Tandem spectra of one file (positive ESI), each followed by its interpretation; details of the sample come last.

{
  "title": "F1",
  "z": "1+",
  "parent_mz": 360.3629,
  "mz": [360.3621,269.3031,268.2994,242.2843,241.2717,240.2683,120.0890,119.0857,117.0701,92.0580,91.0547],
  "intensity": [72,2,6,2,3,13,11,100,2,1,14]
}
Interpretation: Composition C25H46N+; not identified further. Likely class: Benzene and substituted derivatives. (p = 0.99). Retention time: 7.8 min.
Fragment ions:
  91.0547: C7H7+
  119.0857: C9H11+
  240.2683: C16H34N+
  268.2994: C18H38N+ (C7H8 lost)
  360.3621: C25H46N+ (precursor)

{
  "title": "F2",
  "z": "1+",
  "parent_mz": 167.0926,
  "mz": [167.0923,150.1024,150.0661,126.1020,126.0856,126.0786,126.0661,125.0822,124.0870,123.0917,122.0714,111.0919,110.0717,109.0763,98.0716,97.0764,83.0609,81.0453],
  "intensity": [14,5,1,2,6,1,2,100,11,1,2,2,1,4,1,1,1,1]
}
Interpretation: Composition C7H11N4O+; not identified further. Likely class: Organonitrogen compounds. (p = 0.98). Retention time: 7.5 min.
Fragment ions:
  124.0870: C6H10N3+ (HNCO lost)
  125.0822: C5H9N4+ (C2H2O lost)
  167.0923: C7H11N4O+ (precursor)

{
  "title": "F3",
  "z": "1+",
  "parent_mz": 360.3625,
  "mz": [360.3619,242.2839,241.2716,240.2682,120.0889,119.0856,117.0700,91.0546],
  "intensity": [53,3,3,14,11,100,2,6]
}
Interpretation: Composition C25H46N+; not identified further. Likely class: Benzene and substituted derivatives. (p = 0.99). Retention time: 7.7 min.
Fragment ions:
  91.0546: C7H7+
  119.0856: C9H11+
  240.2682: C16H34N+
  360.3619: C25H46N+ (precursor)

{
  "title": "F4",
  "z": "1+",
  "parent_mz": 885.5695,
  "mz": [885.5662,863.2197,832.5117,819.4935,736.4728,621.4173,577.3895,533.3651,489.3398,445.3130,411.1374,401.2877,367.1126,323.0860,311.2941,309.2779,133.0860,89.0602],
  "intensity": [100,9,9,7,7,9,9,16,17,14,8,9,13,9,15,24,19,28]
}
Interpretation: Unassigned. Retention time: 7.7 min.

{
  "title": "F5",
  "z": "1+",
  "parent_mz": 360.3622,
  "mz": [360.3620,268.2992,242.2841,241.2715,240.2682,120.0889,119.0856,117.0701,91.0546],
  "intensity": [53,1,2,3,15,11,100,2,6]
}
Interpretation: Composition C25H46N+; not identified further. Likely class: Benzene and substituted derivatives. (p = 0.99). Retention time: 7.6 min.
Fragment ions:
  91.0546: C7H7+
  119.0856: C9H11+
  240.2682: C16H34N+
  360.3620: C25H46N+ (precursor)

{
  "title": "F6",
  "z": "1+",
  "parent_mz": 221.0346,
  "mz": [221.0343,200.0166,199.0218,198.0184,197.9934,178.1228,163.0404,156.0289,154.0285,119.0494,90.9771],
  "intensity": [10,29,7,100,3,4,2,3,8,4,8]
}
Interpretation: No confident match or formula. Retention time: 8.4 min.

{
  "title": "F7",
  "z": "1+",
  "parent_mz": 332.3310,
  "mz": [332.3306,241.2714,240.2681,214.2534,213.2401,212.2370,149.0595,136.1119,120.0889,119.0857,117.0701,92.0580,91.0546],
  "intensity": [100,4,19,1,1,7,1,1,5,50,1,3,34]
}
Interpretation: Composition C23H42N+; not identified further. Likely class: Benzene and substituted derivatives. (p = 1.00). Retention time: 7.7 min.
Fragment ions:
  91.0546: C7H7+
  119.0857: C9H11+
  212.2370: C14H30N+
  240.2681: C16H34N+ (C7H8 lost)
  332.3306: C23H42N+ (precursor)

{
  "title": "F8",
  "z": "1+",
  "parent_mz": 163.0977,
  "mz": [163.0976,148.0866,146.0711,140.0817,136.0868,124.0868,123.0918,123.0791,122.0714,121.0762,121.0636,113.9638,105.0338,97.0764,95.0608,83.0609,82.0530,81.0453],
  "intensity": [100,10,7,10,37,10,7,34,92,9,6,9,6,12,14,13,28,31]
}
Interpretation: Composition C8H11N4+; not identified further. (p = 1.00). Retention time: 7.5 min.
Fragment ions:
  81.0453: C4H5N2+ (C4H6N2 lost)
  83.0609: C4H7N2+ (C4H4N2 lost)
  95.0608: C5H7N2+ (C3H4N2 lost)
  97.0764: C5H9N2+ (C3H2N2 lost)
  121.0762: C7H9N2+ (CH2N2 lost)
  122.0714: C6H8N3+ (C2H3N lost)
  123.0791: C6H9N3+•
  123.0918: C7H11N2+ (CN2 lost)
  124.0868: C6H10N3+ (C2HN lost)
  136.0868: C7H10N3+ (HCN lost)
  146.0711: C8H8N3+ (NH3 lost)
  163.0976: C8H11N4+ (precursor)

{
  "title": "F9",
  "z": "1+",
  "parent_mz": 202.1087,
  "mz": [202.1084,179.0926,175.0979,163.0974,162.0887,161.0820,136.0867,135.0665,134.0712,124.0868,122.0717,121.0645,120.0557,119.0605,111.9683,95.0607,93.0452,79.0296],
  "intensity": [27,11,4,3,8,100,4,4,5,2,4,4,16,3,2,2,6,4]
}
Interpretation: Composition C10H12N5+; not identified further. (p = 0.99). Retention time: 7.6 min.
Fragment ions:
  79.0296: C4H3N2+
  93.0452: C5H5N2+
  120.0557: C6H6N3+ (C4H6N2 lost)
  134.0712: C7H8N3+ (C3H4N2 lost)
  161.0820: C8H9N4+ (C2H3N lost)
  202.1084: C10H12N5+ (precursor)

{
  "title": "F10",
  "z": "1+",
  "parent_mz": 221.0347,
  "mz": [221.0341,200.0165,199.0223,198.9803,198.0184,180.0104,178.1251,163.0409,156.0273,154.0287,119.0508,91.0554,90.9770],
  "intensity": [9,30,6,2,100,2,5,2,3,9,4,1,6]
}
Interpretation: Not annotated. Retention time: 8.2 min.

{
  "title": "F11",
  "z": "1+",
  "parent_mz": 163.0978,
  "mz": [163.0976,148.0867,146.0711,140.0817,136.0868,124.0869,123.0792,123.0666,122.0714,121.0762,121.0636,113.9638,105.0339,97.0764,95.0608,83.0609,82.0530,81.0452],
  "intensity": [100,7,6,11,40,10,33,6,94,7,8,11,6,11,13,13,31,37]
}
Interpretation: Composition C8H11N4+; not identified further. (p = 1.00). Retention time: 7.6 min.
Fragment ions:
  81.0452: C4H5N2+ (C4H6N2 lost)
  83.0609: C4H7N2+ (C4H4N2 lost)
  95.0608: C5H7N2+ (C3H4N2 lost)
  97.0764: C5H9N2+ (C3H2N2 lost)
  121.0762: C7H9N2+ (CH2N2 lost)
  122.0714: C6H8N3+ (C2H3N lost)
  123.0666: C5H7N4+ (C3H4 lost)
  123.0792: C6H9N3+•
  124.0869: C6H10N3+ (C2HN lost)
  136.0868: C7H10N3+ (HCN lost)
  146.0711: C8H8N3+ (NH3 lost)
  163.0976: C8H11N4+ (precursor)

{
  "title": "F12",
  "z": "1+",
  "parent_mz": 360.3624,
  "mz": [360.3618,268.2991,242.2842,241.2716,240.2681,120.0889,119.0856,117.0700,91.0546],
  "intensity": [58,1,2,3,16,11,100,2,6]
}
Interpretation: Composition C25H46N+; not identified further. Likely class: Benzene and substituted derivatives. (p = 0.99). Retention time: 7.5 min.
Fragment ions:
  91.0546: C7H7+
  119.0856: C9H11+
  240.2681: C16H34N+
  360.3618: C25H46N+ (precursor)

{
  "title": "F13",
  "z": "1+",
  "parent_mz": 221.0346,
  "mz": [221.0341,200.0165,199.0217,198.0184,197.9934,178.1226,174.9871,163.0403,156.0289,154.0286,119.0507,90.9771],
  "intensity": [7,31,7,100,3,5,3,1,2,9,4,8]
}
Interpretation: Unassigned. Retention time: 8.3 min.

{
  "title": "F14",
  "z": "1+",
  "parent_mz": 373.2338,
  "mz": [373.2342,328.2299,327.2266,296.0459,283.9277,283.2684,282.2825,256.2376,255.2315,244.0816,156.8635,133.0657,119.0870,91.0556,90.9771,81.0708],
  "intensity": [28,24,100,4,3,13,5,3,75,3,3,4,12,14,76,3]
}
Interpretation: No confident match or formula. Retention time: 7.7 min.

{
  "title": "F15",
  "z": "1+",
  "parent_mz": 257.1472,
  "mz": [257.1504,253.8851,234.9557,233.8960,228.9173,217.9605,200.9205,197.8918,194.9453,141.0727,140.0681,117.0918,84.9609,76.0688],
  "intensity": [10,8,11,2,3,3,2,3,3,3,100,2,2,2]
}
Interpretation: Composition C10H22N2NaO4+; not identified further. Likely class: Carboxylic acids and derivatives. (p = 0.96). Retention time: 8.8 min.
Fragment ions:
  140.0681: C5H11NNaO2+
  257.1504: C10H22N2NaO4+ (precursor)

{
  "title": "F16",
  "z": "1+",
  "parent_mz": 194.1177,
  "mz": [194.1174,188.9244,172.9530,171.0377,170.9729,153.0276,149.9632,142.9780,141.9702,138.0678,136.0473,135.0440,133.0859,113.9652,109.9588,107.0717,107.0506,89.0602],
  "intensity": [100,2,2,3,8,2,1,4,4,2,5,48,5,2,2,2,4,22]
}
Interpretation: Composition C11H16NO2+; not identified further. (p = 0.99). Retention time: 8.6 min.
Fragment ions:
  135.0440: C8H7O2+ (C3H9N lost)
  194.1174: C11H16NO2+ (precursor)

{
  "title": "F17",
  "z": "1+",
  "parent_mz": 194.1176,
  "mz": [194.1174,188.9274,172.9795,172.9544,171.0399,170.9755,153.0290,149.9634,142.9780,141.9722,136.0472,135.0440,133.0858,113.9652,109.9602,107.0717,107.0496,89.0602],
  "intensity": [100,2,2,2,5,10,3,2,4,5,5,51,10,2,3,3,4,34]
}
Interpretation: Composition C11H16NO2+; not identified further. (p = 0.90). Retention time: 8.8 min.
Fragment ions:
  107.0496: C7H7O+ (C4H9NO lost)
  135.0440: C8H7O2+ (C3H9N lost)
  194.1174: C11H16NO2+ (precursor)

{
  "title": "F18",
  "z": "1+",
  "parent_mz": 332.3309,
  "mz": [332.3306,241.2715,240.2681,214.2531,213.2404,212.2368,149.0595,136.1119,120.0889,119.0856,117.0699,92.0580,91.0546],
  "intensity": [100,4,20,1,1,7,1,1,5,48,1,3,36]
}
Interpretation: Composition C23H42N+; not identified further. Likely class: Benzene and substituted derivatives. (p = 1.00). Retention time: 7.6 min.
Fragment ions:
  91.0546: C7H7+
  119.0856: C9H11+
  212.2368: C14H30N+
  240.2681: C16H34N+ (C7H8 lost)
  332.3306: C23H42N+ (precursor)

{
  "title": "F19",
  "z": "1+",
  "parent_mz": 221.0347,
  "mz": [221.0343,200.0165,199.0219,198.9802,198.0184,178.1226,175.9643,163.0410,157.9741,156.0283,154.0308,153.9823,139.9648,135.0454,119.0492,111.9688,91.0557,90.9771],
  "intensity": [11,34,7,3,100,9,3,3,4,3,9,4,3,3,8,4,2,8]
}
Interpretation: Not annotated. Retention time: 8.0 min.

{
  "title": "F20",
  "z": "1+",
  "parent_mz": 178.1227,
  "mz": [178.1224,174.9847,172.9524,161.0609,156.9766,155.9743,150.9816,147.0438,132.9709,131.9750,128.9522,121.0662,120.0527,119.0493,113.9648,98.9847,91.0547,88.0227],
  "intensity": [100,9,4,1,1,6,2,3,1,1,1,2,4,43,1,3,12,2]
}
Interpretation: Composition C11H16NO+; not identified further. (p = 1.00). Retention time: 8.7 min.
Fragment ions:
  91.0547: C7H7+ (C4H9NO lost)
  119.0493: C8H7O+ (C3H9N lost)
  178.1224: C11H16NO+ (precursor)

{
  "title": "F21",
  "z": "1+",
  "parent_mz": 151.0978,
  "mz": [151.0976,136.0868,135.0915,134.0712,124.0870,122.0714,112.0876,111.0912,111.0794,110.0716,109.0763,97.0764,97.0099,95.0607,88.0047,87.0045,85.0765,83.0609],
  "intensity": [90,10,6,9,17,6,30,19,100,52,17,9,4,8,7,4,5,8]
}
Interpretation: Composition C7H11N4+; not identified further. (p = 0.99). Retention time: 7.7 min.
Fragment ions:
  83.0609: C4H7N2+ (C3H4N2 lost)
  85.0765: C4H9N2+ (C3H2N2 lost)
  95.0607: C5H7N2+ (C2H4N2 lost)
  97.0764: C5H9N2+ (C2H2N2 lost)
  109.0763: C6H9N2+ (CH2N2 lost)
  110.0716: C5H8N3+ (C2H3N lost)
  111.0912: C6H11N2+ (CN2 lost)
  112.0876: C5H10N3+ (C2HN lost)
  122.0714: C6H8N3+ (CH3N lost)
  124.0870: C6H10N3+ (HCN lost)
  134.0712: C7H8N3+ (NH3 lost)
  151.0976: C7H11N4+ (precursor)

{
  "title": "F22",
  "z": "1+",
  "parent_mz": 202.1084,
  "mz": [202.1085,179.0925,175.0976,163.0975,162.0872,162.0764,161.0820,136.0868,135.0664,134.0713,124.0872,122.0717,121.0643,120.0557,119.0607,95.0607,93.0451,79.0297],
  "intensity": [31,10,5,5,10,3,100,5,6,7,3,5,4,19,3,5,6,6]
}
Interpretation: Composition C10H12N5+; not identified further. (p = 0.99). Retention time: 7.7 min.
Fragment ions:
  79.0297: C4H3N2+
  93.0451: C5H5N2+
  95.0607: C5H7N2+
  120.0557: C6H6N3+ (C4H6N2 lost)
  122.0717: C6H8N3+ (C4H4N2 lost)
  134.0713: C7H8N3+ (C3H4N2 lost)
  135.0664: C6H7N4+ (C4H5N lost)
  136.0868: C7H10N3+ (C3H2N2 lost)
  161.0820: C8H9N4+ (C2H3N lost)
  163.0975: C8H11N4+ (C2HN lost)
  175.0976: C9H11N4+ (HCN lost)
  202.1085: C10H12N5+ (precursor)

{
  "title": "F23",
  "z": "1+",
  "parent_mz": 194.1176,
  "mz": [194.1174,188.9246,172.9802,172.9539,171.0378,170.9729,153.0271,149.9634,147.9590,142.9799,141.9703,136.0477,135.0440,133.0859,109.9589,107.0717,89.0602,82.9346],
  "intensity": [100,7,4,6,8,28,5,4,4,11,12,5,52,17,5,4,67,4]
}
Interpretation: Composition C11H16NO2+; not identified further. (p = 0.90). Retention time: 8.5 min.
Fragment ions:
  135.0440: C8H7O2+ (C3H9N lost)
  194.1174: C11H16NO2+ (precursor)

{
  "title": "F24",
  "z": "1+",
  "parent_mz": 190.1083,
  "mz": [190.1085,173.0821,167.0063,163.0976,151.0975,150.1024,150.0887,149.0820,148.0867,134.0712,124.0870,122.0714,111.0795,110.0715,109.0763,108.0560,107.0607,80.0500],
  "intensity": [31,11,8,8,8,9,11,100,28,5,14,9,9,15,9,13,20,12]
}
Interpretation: Composition C9H12N5+; not identified further. (p = 0.97). Retention time: 7.7 min.
Fragment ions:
  80.0500: C5H6N+
  107.0607: C6H7N2+ (C3H5N3 lost)
  108.0560: C5H6N3+ (C4H6N2 lost)
  109.0763: C6H9N2+ (C3H3N3 lost)
  110.0715: C5H8N3+ (C4H4N2 lost)
  122.0714: C6H8N3+ (C3H4N2 lost)
  124.0870: C6H10N3+ (C3H2N2 lost)
  134.0712: C7H8N3+ (C2H4N2 lost)
  148.0867: C8H10N3+ (CH2N2 lost)
  149.0820: C7H9N4+ (C2H3N lost)
  150.1024: C8H12N3+ (CN2 lost)
  151.0975: C7H11N4+ (C2HN lost)
  163.0976: C8H11N4+ (HCN lost)
  173.0821: C9H9N4+ (NH3 lost)
  190.1085: C9H12N5+ (precursor)

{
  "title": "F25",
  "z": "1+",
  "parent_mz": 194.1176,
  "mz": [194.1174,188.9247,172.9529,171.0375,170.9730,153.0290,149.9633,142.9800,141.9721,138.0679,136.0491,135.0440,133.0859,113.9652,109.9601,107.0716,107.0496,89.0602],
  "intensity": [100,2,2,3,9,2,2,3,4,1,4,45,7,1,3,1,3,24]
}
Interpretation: Composition C11H16NO2+; not identified further. (p = 0.99). Retention time: 8.5 min.
Fragment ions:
  107.0496: C7H7O+ (C4H9NO lost)
  135.0440: C8H7O2+ (C3H9N lost)
  194.1174: C11H16NO2+ (precursor)

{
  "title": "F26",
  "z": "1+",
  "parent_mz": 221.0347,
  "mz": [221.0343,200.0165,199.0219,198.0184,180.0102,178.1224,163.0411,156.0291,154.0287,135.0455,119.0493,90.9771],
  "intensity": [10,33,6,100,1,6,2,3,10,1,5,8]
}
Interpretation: Not annotated. Retention time: 8.6 min.

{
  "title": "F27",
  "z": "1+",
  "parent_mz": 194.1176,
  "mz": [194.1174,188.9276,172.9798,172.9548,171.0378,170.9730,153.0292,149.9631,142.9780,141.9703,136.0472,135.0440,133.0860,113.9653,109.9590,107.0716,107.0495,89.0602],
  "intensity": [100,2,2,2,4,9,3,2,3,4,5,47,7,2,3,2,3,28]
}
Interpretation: Composition C11H16NO2+; not identified further. (p = 0.99). Retention time: 8.7 min.
Fragment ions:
  107.0495: C7H7O+ (C4H9NO lost)
  135.0440: C8H7O2+ (C3H9N lost)
  194.1174: C11H16NO2+ (precursor)

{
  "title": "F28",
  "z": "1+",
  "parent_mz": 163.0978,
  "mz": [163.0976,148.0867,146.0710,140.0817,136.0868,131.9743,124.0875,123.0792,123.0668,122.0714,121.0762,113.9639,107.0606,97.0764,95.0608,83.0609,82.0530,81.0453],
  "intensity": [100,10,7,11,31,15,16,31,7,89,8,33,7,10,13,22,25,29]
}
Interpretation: Composition C8H11N4+; not identified further. (p = 0.95). Retention time: 7.7 min.
Fragment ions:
  81.0453: C4H5N2+ (C4H6N2 lost)
  83.0609: C4H7N2+ (C4H4N2 lost)
  95.0608: C5H7N2+ (C3H4N2 lost)
  97.0764: C5H9N2+ (C3H2N2 lost)
  107.0606: C6H7N2+ (C2H4N2 lost)
  121.0762: C7H9N2+ (CH2N2 lost)
  122.0714: C6H8N3+ (C2H3N lost)
  123.0668: C5H7N4+ (C3H4 lost)
  123.0792: C6H9N3+•
  124.0875: C6H10N3+ (C2HN lost)
  136.0868: C7H10N3+ (HCN lost)
  146.0710: C8H8N3+ (NH3 lost)
  163.0976: C8H11N4+ (precursor)

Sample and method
Listed for the study as a whole: Homo sapiens, environmental samples
Instrument: Orbitrap (Q-Exactive)
Study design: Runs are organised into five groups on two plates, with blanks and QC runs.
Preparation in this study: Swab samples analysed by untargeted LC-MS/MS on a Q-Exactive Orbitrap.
Material: swab
Accession: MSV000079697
